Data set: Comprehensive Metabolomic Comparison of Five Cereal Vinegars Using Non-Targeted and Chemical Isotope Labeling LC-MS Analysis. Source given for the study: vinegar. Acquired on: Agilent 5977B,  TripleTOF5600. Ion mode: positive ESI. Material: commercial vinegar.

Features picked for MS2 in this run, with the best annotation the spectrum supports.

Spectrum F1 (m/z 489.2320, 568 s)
70.0666 [226]
84.0433 [23]
86.0960 [12]
120.0798 [46] C8H10N+
136.0710 [19]
166.0872 [43] C9H12NO2+
175.0838 [22]
179.1047 [22]
181.1019 [17]
199.1045 [67] C4H15N4O5+
199.1180 [21]
207.1048 [24]
209.1020 [24]
217.1314 [18]
227.0954 [28]
227.1111 [56]
242.1515 [13]
244.1276 [32]
245.1253 [26]
249.0896 [49]
262.2945 [27]
263.1379 [999] C14H19N2O3+
323.1352 [15]
374.1947 [32]
471.1773 [36]
Identity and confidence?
Likely formula C24H32N4O7 ([M+H]+, ion C24H33N4O7+). Class: Polypeptides. (p = 0.94)

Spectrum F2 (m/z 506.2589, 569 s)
70.0671 [342]
129.1008 [442]
136.0751 [363] C8H10NO+
138.0580 [183]
167.0174 [302]
173.1258 [793]
214.0809 [171] C8H12N3O4+
227.0428 [176]
245.1218 [183] C18H15N+•
246.1152 [733] C17H14N2+•
267.1108 [95]
278.0456 [130]
279.1220 [65] C15H19O5+
279.1404 [455] C19H19O2+
310.1648 [137]
319.1631 [70]
336.1542 [999]
391.1609 [154] C18H23N4O6+
395.1652 [309]
407.1896 [393]
407.2309 [236] C20H31N4O5+
460.1734 [250]
506.2524 [919]
Annotation?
Composition C24H36N5O7+; not identified further. Another ion of the same compound would help confirm this. (p = 0.92)

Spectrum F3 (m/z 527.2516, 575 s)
70.0679 [108]
86.1005 [87]
102.0540 [107]
130.0507 [107] C5H8NO3+
132.0994 [102]
141.0639 [147]
159.0757 [178]
170.0443 [338] C7H8NO4+
171.0470 [183] C11H6FN+•
181.0944 [119]
182.0979 [278]
187.0729 [929]
188.0785 [339]
209.0944 [568]
210.0988 [289]
238.1229 [127]
286.1746 [100]
300.1510 [122]
301.1510 [164] C13H17N8O+
367.1653 [158]
368.1638 [384]
395.1454 [258] C19H19N6O4+
395.1613 [164]
396.1494 [117]
396.1616 [395]
396.1741 [94] C22H23FN3O3+
509.2448 [186] C25H30FN8O3+
527.2521 [999] precursor
Which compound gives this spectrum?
Level 4: C25H31FN8O4 | [M+H]+.

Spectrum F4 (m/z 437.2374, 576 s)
70.0675 [336]
84.0459 [14]
86.0956 [31]
116.0710 [88] C5H10NO2+
129.0641 [22]
187.1004 [17]
197.1309 [117]
212.1330 [21]
213.1225 [999] C10H17N2O3+
225.1152 [22]
239.1389 [15]
244.1098 [12]
322.1560 [27]
322.1756 [34]
366.1534 [11]
393.1523 [11]
Annotation?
Likely formula C21H32N4O6 ([M+H]+, ion C21H33N4O6+). Class: Polypeptides. (p = 0.98).
Ranked candidates for C21H32N4O6 [M+H]+: 0.07 CCC(C)C(NC(=O)C1CCC(=O)N1)C(=O)N1CCCC1C(=O)N1CCCC1C(=O)O (in silico); 0.04 CC(C)CC(NC(=O)C1CCC(=O)N1)C(=O)N1CCCC1C(=O)N1CCCC1C(=O)O (in silico); 0.89 other

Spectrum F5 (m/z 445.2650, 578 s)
55.0560 [25]
69.0723 [56]
70.0678 [18]
72.0818 [100] C4H10N+
73.0492 [22]
84.0451 [31]
86.0974 [434] C5H12N+
127.0871 [104] C6H11N2O+
128.0730 [57]
142.0836 [245]
152.0718 [21]
169.0929 [98]
170.0872 [55]
185.1676 [34]
187.1067 [999] C8H15N2O3+
200.0931 [48] C9H14NO4+
207.0350 [36]
215.1028 [624] C9H15N2O4+
215.1269 [37]
219.1352 [25]
231.1706 [559] C11H23N2O3+
282.1789 [28]
283.1707 [28]
328.1691 [46]
328.1804 [303] C19H24N2O3+•
341.0096 [124]
341.0367 [47]
383.2118 [49]
What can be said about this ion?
Likely formula C20H36N4O7 ([M+H]+, ion C20H37N4O7+). Class: Polypeptides. (p = 0.97)

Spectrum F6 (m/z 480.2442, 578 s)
70.0677 [128]
84.0423 [63]
116.1236 [17]
129.0668 [35]
144.0996 [321]
158.1180 [35]
181.0935 [21]
195.0772 [36]
198.0908 [22]
212.1059 [49]
240.0978 [79] C10H14N3O4+
241.1506 [999] C7H21N4O5+
271.2002 [34]
297.0708 [44]
351.1866 [29]
462.1386 [44]
What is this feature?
Likely formula C22H33N5O7 ([M+H]+, ion C22H34N5O7+). (p = 0.90)

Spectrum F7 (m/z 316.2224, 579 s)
58.0699 [11]
69.0728 [79]
84.0845 [12]
86.0976 [999] C5H12N+
89.0722 [14]
132.1016 [40] C6H14NO2+
151.1180 [18]
157.1338 [917] C8H17N2O+
185.1262 [148]
245.1871 [30]
Annotation?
Likely formula C15H29N3O4 ([M+H]+, ion C15H30N3O4+). (p = 0.99).
Ranked candidates for C15H29N3O4 [M+H]+: 0.08 Ala-Ile-Ile, CCC(C)C(NC(=O)C(NC(=O)C(C)N)C(C)CC)C(=O)O; 0.06 Ala-Ile-Leu, CCC(C)C(NC(=O)C(C)N)C(=O)NC(CC(C)C)C(=O)O; 0.05 Ala-Leu-Ile, CCC(C)C(NC(=O)C(CC(C)C)NC(=O)C(C)N)C(=O)O; 0.03 Ala-Leu-Leu, CC(C)CC(NC(=O)C(CC(C)C)NC(=O)C(C)N)C(=O)O; 0.78 other

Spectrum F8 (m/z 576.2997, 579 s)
70.0681 [102]
86.0972 [35] C5H12N+
116.0697 [39]
136.0763 [81] C8H10NO+
183.1504 [118] C10H19N2O+
201.1226 [43] C9H17N2O3+
203.1025 [101] C8H15N2O4+
211.1415 [61] C6H19N4O4+
233.1283 [82] C13H17N2O2+
245.1065 [19] C17H13N2+
261.1250 [146] C14H17N2O3+
270.1845 [26] C18H24NO+
280.1529 [23]
280.1660 [17] C14H22N3O3+
298.1714 [46] C9H24N5O6+
298.1859 [35]
316.1837 [18] C9H26N5O7+
328.1916 [47] C20H26NO3+
356.1808 [53] C16H26N3O6+
374.2143 [81] C25H28NO2+
413.2361 [28] C26H29N4O+
443.2310 [44] C23H31N4O5+
461.2170 [64]
461.2410 [211] C23H33N4O6+
461.2679 [32] C25H37N2O6+
479.2444 [22] C27H33N3O5+•
558.2191 [24]
576.3026 [999] precursor
Which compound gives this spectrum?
Likely formula C28H41N5O8 ([M+H]+, ion C28H42N5O8+). Class: Polypeptides. (p = 0.91)

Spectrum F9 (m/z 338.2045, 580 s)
70.0682 [26]
112.0363 [25] C3H7NNaO2+
120.0797 [34] C6H11NNa+
131.0544 [9]
154.0745 [29]
154.0869 [106] C8H12NO2+
162.1049 [20]
164.0708 [109] C9H10NO2+
195.0910 [11]
203.0927 [22]
225.1249 [532]
294.1166 [40]
320.1216 [42]
338.2037 [999] precursor
Best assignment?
Likely formula C15H29N3O4 ([M+Na]+, ion C15H29N3NaO4+). (p = 0.94)

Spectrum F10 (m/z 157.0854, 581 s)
53.0441 [30]
55.0206 [41]
55.0547 [999] C4H7+
69.0696 [150] C5H9+
70.9450 [117]
74.9341 [72]
91.0537 [26]
Best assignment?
Composition C8H13O3+; not identified further. (p = 1.00)

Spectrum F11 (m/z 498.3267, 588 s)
55.0611 [20]
70.0670 [62]
72.0827 [174]
84.0493 [34]
86.0967 [242] C5H12N+
116.0699 [281] C5H10NO2+
143.1236 [41]
171.1080 [58]
185.1658 [812] C10H21N2O+
187.1073 [354] C8H15N2O3+
208.1041 [43] C5H14N5O4+
213.1590 [999] C11H21N2O2+
222.1155 [37]
239.1726 [106] C8H23N4O4+
242.0844 [23]
267.2011 [112] C10H27N4O4+
270.1777 [32]
270.1900 [36]
284.1987 [120]
286.1377 [17]
286.1628 [25]
286.1761 [54] C13H24N3O4+
312.1876 [95] C10H26N5O6+
312.2238 [805] C11H30N5O5+
334.1409 [36]
351.1676 [28]
355.2727 [264]
383.2579 [708] C23H33N3O2+•
Best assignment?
Likely formula C24H43N5O6 ([M+H]+, ion C24H44N5O6+). (p = 0.99)

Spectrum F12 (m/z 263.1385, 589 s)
51.0238 [13]
55.0572 [13]
73.0323 [15]
79.0574 [55]
104.0500 [90] C7H6N+
130.0564 [10]
131.0596 [247] C8H7N2+
157.0772 [189] C10H9N2+
161.0709 [34]
200.1300 [75]
202.0063 [25]
204.0661 [70] C11H10NO3+
245.1278 [999] C14H17N2O2+
246.1016 [14]
What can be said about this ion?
Tentative composition C14H19N2O3+. Possibly formed in the source. (p = 0.78)

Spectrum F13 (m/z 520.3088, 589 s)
72.0808 [11] C4H10N+
86.0928 [29]
120.0845 [10]
138.0556 [16] C7H8NO2+
143.1088 [42]
147.0540 [16]
159.0747 [6]
171.1134 [26]
190.1049 [18]
203.1019 [44]
209.0917 [13] C10H13N2O3+
214.1171 [26] C7H17N3NaO3+
226.1193 [20]
245.1130 [7]
279.1333 [59]
318.1880 [63]
327.9487 [24]
352.2058 [25]
352.2229 [17]
352.2310 [33] C15H31N5NaO3+
352.2454 [25]
377.2581 [60]
388.1424 [26]
423.2560 [140] C19H36N4NaO5+
485.2617 [44]
520.3086 [999] precursor
Which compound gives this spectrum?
Likely formula C24H43N5O6 ([M+Na]+, ion C24H43N5NaO6+). Class: Polypeptides. Another ion of the same compound would help confirm this. (p = 0.93)

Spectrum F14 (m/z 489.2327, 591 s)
70.0677 [344]
84.0446 [29]
116.0713 [51] C5H10NO2+
120.0766 [48] C3H10N3O2+
137.0533 [66]
170.0523 [57]
180.1012 [59] C10H14NO2+
181.0952 [72]
191.0916 [35]
199.1024 [163]
209.0882 [195] C5H13N4O5+
213.1136 [55]
217.1334 [165] C13H17N2O+
227.1029 [263] C10H15N2O4+
237.1070 [39]
245.1051 [29]
245.1234 [196] C9H17N4O4+
259.0769 [40] C18H11O2+
263.1361 [999] C9H19N4O5+
263.1562 [91] C18H19N2+
279.1031 [42] C18H15O3+
342.1742 [139] C23H22N2O+•
360.1893 [48]
374.1465 [36]
374.1757 [109] C22H22N4O2+•
374.1937 [36]
471.1755 [54]
489.2351 [442] precursor
What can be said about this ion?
Likely formula C24H32N4O7 ([M+H]+, ion C24H33N4O7+). Class: Polypeptides. (p = 0.93)

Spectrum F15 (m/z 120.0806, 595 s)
50.0184 [250]
51.0260 [410]
60.9902 [50]
63.0243 [10]
65.0395 [215] C5H5+
77.0377 [999] C6H5+
89.0381 [12]
91.0547 [326] C7H7+
102.0430 [134]
103.0523 [326]
104.0520 [26]
What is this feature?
Composition C8H10N+; not identified further. Possibly formed in the source. (p = 0.95)

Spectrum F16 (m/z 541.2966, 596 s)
69.0688 [29]
84.0483 [76]
86.0977 [710] C5H12N+
129.0624 [32]
130.0497 [565] C5H8NO3+
141.0705 [42] C11H9+
147.0753 [999]
151.0356 [30]
169.0600 [58]
185.1358 [26]
199.1795 [60]
209.0956 [27]
213.1239 [55] C10H17N2O3+
240.0857 [22]
242.1501 [102] C11H20N3O3+
244.1234 [114] C19H16+•
245.1249 [37]
254.1442 [168]
260.1570 [672] C20H20+•
282.1425 [118]
367.2331 [672]
395.2249 [558] C14H31N6O7+
426.2614 [107] C21H36N3O6+
523.2308 [22]
523.2679 [22]
523.3132 [32]
524.2611 [22]
541.2999 [713] precursor
What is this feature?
Composition C24H41N6O8+; not identified further. Class: Polypeptides. (p = 0.98)

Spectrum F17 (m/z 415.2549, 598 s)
55.0562 [87]
69.0702 [40]
70.0659 [166] C4H8N+
72.0829 [853]
86.0969 [646] C5H12N+
116.0711 [510] C5H10NO2+
120.0830 [117]
146.0876 [26]
155.1117 [33]
159.1130 [108] C7H15N2O2+
162.0971 [55]
166.0820 [52] C4H12N3O4+
173.1277 [291] C8H17N2O2+
183.1113 [605]
187.1071 [164] C8H15N2O3+
201.1246 [434] C9H17N2O3+
208.0959 [46]
215.1404 [387] C10H19N2O3+
230.1139 [32]
231.1062 [33]
237.1560 [78] C8H21N4O4+
237.1729 [82]
254.1847 [111]
255.1663 [34]
282.1824 [999] C14H24N3O3+
300.1851 [213] C18H24N2O2+•
300.2045 [56]
415.2506 [310]
What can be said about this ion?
Likely formula C19H34N4O6 ([M+H]+, ion C19H35N4O6+). (p = 0.97).
Ranked candidates for C19H34N4O6 [M+H]+: 0.16 CCC(C)C(N)C(=O)NC(CO)C(=O)NC(C(=O)N1CCCC1C(=O)O)C(C)C (in silico); 0.84 other

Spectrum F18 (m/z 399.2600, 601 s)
70.0675 [230]
72.0808 [20]
84.0464 [16]
86.0960 [85] C5H12N+
116.0683 [30]
143.1145 [20]
157.1323 [160]
169.1369 [22]
185.1193 [12]
185.1293 [67] C9H17N2O2+
215.1382 [999] C10H19N2O3+
319.0557 [15]
381.1107 [17]
399.2545 [60]
Which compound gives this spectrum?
Likely formula C19H34N4O5 ([M+H]+, ion C19H35N4O5+). (p = 0.99).
Ranked candidates for C19H34N4O5 [M+H]+: 0.07 CCC(C)C(NC(=O)C(C)N)C(=O)N1CCCC1C(=O)NC(C(=O)O)C(C)C (in silico); 0.04 CC(C)CC(NC(=O)C(C)N)C(=O)N1CCCC1C(=O)NC(C(=O)O)C(C)C (in silico); 0.04 CC(C)CC(N)C(=O)NC(C)C(=O)N1CCCC1C(=O)NC(C(=O)O)C(C)C (in silico); 0.03 CCC(C)C(N)C(=O)NC(C)C(=O)N1CCCC1C(=O)NC(C(=O)O)C(C)C (in silico); 0.82 other

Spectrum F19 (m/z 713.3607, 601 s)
70.0675 [33]
115.0884 [13]
181.0930 [12]
195.1068 [13]
198.1234 [20] C9H16N3O2+
208.1058 [23]
209.0942 [16]
226.1172 [79]
227.1007 [23]
257.1198 [12]
263.1368 [224]
337.1469 [12]
342.1707 [18]
354.1764 [116]
360.1929 [445]
364.1533 [14]
373.2488 [14]
374.1729 [24]
382.1652 [20]
382.1870 [13]
451.2332 [40]
470.2384 [37]
488.2499 [26]
488.2691 [15]
598.2495 [17]
696.3170 [11]
696.3416 [22]
713.3611 [999] precursor
Best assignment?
Likely formula C34H48N8O9 ([M+H]+, ion C34H49N8O9+). Class: Polypeptides. (p = 0.96)

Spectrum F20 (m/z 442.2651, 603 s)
69.0702 [25]
70.0683 [101]
72.0830 [353]
86.0969 [322] C5H12N+
87.0588 [38]
115.0502 [29]
116.0682 [116]
154.0813 [108] C3H12N3O4+
154.0982 [25]
165.1159 [34]
169.1002 [35]
178.0615 [80] C8H8N3O2+
185.1632 [27]
186.1101 [18]
186.1213 [146]
200.1156 [38]
214.1192 [999] C9H16N3O3+
221.1065 [30]
229.1117 [41]
229.1517 [76]
229.1609 [20]
267.1598 [44] C15H23O4+
267.1690 [55]
299.2048 [370]
327.2055 [453]
358.1839 [38]
382.2206 [39]
424.2111 [55]
Identity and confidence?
Likely formula C20H35N5O6 ([M+H]+, ion C20H36N5O6+). (p = 0.98)

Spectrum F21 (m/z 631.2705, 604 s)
70.0670 [102]
120.0803 [109] C8H10N+
129.0652 [40]
148.0595 [30]
195.0721 [19]
199.1010 [10]
212.1020 [28]
217.1305 [19]
227.0901 [10]
227.1019 [26]
240.0972 [80] C10H14N3O4+
245.1122 [999]
316.2124 [14]
341.1658 [16]
359.1743 [33]
387.1646 [82]
387.2112 [18]
392.1766 [202]
484.1983 [14]
613.2501 [11]
631.2693 [312] precursor
Best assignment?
Likely formula C29H38N6O10 ([M+H]+, ion C29H39N6O10+). Class: Polypeptides. (p = 0.99).
Ranked candidates for C29H38N6O10 [M+H]+: 0.21 NC(=O)CCC(NC(=O)C1CCC(=O)N1)C(=O)NC(Cc1ccccc1)C(=O)N1CCCC1C(=O)NC(CCC(=O)O)C(=O)O (in silico); 0.79 other

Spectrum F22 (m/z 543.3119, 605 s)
70.0682 [177]
84.0445 [65] C4H6NO+
86.0987 [176]
116.0628 [46]
138.0905 [74]
141.0988 [251]
155.1063 [35]
155.1182 [175] C8H15N2O+
183.1118 [191]
187.1451 [58] C9H19N2O2+
200.1395 [999] C9H18N3O2+
203.0990 [710]
207.0965 [41]
216.0522 [41] C9H6N5O2+
228.1349 [478] C10H18N3O3+
245.1100 [231] C5H17N4O7+
245.1284 [66] C14H17N2O2+
246.1170 [66]
316.1711 [50] C10H26N3O8+
329.1837 [320]
341.1955 [52]
341.2091 [143]
341.2234 [130] C21H29N2O2+
351.1180 [79]
354.1803 [53]
362.1393 [107]
479.2057 [92]
543.3105 [361] precursor
Which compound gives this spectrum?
Likely formula C24H42N6O8 ([M+H]+, ion C24H43N6O8+). Class: Polypeptides. (p = 0.92)
